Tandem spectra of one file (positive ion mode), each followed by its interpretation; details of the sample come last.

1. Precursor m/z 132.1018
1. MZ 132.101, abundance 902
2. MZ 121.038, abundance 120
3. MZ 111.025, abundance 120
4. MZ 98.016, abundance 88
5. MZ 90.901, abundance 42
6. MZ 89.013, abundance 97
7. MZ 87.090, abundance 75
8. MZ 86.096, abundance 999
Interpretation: Ion C6H14NO2+, likely [M+H]+ of C6H13NO2; structure open. Class: Carboxylic acids and derivatives. Retention time: 6.9 min.
Peak formulas, by exact mass: 132.101 precursor | 86.096 C5H12N+
Chance of each structure for C6H13NO2 [M+H]+: 0.13 Isoleucine, CCC(C)C(N)C(=O)O | 0.05 Leucine, CC(C)CC(N)C(=O)O | 0.82 none of these

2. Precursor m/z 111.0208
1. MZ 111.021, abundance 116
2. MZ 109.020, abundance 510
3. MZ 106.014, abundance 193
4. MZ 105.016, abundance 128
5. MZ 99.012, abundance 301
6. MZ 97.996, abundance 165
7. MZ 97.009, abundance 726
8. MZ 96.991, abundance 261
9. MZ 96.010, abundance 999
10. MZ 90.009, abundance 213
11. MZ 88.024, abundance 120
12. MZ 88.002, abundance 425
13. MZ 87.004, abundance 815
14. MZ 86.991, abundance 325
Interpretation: Unassigned. Retention time: 7.3 min.

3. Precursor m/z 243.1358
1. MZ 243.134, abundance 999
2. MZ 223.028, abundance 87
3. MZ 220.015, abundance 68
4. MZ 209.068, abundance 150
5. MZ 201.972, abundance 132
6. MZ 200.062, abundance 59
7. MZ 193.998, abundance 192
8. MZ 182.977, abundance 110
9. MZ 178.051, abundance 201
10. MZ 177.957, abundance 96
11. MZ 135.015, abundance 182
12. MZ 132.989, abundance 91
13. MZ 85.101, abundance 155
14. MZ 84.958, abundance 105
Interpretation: Unassigned. Retention time: 8.2 min.

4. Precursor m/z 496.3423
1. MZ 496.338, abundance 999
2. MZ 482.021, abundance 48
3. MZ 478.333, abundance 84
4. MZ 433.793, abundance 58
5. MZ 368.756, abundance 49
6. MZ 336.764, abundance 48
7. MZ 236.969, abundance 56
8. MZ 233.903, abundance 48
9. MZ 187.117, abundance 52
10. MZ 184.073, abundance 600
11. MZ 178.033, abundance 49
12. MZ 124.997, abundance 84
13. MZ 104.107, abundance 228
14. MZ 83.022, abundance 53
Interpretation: Fragments are those of a lysophosphatidylcholine. Mass fits LPC 16:0, C24H50NO7P, as [M+H]+. Branching and the place of the chain on the backbone are not determined. Retention time: 8.5 min.
Peak formulas, by exact mass: 496.338 precursor | 184.073 C5H15NO4P+ | 104.107 C5H14NO+

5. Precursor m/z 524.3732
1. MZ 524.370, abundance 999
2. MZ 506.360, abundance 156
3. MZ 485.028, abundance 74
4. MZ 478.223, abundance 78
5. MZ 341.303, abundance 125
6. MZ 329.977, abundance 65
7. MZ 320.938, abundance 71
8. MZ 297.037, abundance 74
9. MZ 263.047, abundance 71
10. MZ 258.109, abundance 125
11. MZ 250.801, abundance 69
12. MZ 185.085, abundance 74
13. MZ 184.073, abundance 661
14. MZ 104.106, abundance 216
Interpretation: Fragments are those of a lysophosphatidylcholine. Mass fits LPC 18:0, C26H54NO7P, as [M+H]+. Retention time: 9.2 min.
Peak formulas, by exact mass: 524.370 precursor | 506.360 C26H53NO6P+ | 341.303 C21H41O3+ | 258.109 C8H21NO6P+ | 184.073 C5H15NO4P+ | 104.106 C5H14NO+

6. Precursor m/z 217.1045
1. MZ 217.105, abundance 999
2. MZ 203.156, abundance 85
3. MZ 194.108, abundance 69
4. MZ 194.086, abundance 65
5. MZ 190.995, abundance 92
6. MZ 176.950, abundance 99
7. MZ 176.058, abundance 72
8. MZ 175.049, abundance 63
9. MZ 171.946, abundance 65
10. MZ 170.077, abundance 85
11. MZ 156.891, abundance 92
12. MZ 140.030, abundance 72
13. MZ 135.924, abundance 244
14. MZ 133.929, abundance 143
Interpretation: Not annotated. Retention time: 9.5 min.

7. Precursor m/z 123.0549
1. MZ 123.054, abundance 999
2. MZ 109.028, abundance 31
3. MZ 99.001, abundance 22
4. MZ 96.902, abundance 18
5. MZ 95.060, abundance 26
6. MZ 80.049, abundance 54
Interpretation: Ion C6H7N2O+, likely [M+H]+ of C6H6N2O; structure open. Retention time: 10.0 min.
Peak formulas, by exact mass: 123.054 precursor | 95.060 C5H7N2+ | 80.049 C5H6N+
Chance of each structure for C6H6N2O [M+H]+: 0.26 Nicotinamide, NC(=O)c1cccnc1 | 0.11 Isonicotinamide, NC(=O)c1ccncc1 | 0.03 CC1=NNC(=O)C12C=C2 (in silico) | 0.60 none of these

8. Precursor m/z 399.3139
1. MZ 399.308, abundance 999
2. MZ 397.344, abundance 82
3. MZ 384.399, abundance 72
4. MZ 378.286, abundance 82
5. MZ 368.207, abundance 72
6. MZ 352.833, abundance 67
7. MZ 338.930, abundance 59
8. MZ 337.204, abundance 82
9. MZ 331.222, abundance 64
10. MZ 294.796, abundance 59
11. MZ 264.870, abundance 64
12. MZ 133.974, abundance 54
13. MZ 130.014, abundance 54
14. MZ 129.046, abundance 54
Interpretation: Unknown. Retention time: 10.1 min.

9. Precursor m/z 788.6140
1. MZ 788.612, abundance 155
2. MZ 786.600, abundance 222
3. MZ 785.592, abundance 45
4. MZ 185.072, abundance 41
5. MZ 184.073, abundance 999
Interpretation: Level 3: PC 36:1 | C44H86NO8P | [M+H]+. Sum composition; the individual chains are not resolved. Retention time: 10.6 min.
Peak formulas, by exact mass: 788.612 precursor | 184.073 C5H15NO4P+

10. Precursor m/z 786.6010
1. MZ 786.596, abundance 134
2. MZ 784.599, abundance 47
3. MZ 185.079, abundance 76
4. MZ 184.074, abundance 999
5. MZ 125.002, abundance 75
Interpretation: phosphatidylcholine; PC 36:2; C44H84NO8P; [M+H]+. Retention time: 10.7 min.
Peak formulas, by exact mass: 786.596 precursor | 184.074 C5H15NO4P+

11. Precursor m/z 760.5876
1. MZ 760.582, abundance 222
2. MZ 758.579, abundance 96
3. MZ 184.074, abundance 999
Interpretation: [M+H]+ of PC 34:1, C42H82NO8P (rule-based lipid annotation). Only the total of carbons and double bonds is known. Retention time: 10.7 min.

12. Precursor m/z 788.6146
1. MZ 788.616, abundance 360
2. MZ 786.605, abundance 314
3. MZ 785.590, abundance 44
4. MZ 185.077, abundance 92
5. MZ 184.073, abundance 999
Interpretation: PC 36:1, C44H86NO8P, [M+H]+; phosphatidylcholine by its class-specific fragments. Retention time: 10.7 min.
Peak formulas, by exact mass: 788.616 precursor | 184.073 C5H15NO4P+

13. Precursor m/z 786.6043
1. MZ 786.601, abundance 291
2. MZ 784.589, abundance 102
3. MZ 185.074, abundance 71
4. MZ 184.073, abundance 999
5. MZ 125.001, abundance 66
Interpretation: Ion formula C44H85NO8P+; adduct and structure open. Class: Glycerophospholipids. Retention time: 10.7 min.
Peak formulas, by exact mass: 786.601 precursor | 184.073 C5H15NO4P+

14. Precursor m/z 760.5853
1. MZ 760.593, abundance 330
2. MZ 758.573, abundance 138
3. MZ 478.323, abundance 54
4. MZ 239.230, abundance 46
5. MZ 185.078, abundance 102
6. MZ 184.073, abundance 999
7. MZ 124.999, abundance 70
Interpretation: [M+H]+ of PC 34:1, C42H82NO8P (rule-based lipid annotation). Retention time: 10.7 min.
Peak formulas, by exact mass: 184.073 C5H15NO4P+ | 124.999 C2H6O4P+

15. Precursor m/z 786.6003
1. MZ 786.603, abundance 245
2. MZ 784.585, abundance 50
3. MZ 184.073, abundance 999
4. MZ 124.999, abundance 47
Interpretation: [M+H]+ of PC 36:2, C44H84NO8P (rule-based lipid annotation). Retention time: 10.8 min.
Peak formulas, by exact mass: 786.603 precursor | 184.073 C5H15NO4P+ | 124.999 C2H6O4P+

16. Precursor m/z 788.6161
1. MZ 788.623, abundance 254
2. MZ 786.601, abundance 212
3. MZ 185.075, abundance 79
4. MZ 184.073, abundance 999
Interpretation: [M+H]+ of PC 36:1, C44H86NO8P (rule-based lipid annotation). Retention time: 10.8 min.
Peak formulas, by exact mass: 788.623 precursor | 184.073 C5H15NO4P+

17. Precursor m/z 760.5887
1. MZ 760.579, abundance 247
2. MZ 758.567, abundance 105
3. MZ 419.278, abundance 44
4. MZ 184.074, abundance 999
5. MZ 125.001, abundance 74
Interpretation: Fragments are those of a phosphatidylcholine. Mass fits PC 34:1, C42H82NO8P, as [M+H]+. Retention time: 10.8 min.
Peak formulas, by exact mass: 760.579 precursor | 184.074 C5H15NO4P+ | 125.001 C2H6O4P+

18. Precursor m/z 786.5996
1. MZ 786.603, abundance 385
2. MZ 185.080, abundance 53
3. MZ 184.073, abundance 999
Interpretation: PC 36:2, C44H84NO8P, [M+H]+; phosphatidylcholine by its class-specific fragments. Only the total of carbons and double bonds is known. Retention time: 10.8 min.
Peak formulas, by exact mass: 786.603 precursor | 184.073 C5H15NO4P+

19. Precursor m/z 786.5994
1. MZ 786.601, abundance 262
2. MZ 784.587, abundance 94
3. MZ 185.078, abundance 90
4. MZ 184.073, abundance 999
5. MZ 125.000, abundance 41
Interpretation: Ion formula C44H85NO8P+; adduct and structure open. Class: Glycerophospholipids. Retention time: 10.9 min.
Peak formulas, by exact mass: 786.601 precursor | 184.073 C5H15NO4P+ | 125.000 C2H6O4P+

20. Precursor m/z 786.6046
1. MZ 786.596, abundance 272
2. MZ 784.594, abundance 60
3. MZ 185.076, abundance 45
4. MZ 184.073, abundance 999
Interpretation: Ion formula C44H85NO8P+; adduct and structure open. Class: Glycerophospholipids. Retention time: 10.9 min.
Peak formulas, by exact mass: 786.596 precursor | 184.073 C5H15NO4P+

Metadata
Mass spectrometer: maXis
Study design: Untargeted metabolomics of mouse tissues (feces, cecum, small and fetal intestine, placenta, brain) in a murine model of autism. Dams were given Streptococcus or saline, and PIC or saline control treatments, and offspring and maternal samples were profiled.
Run details: run type: blank
Study: CalTech murine model autism study
MassIVE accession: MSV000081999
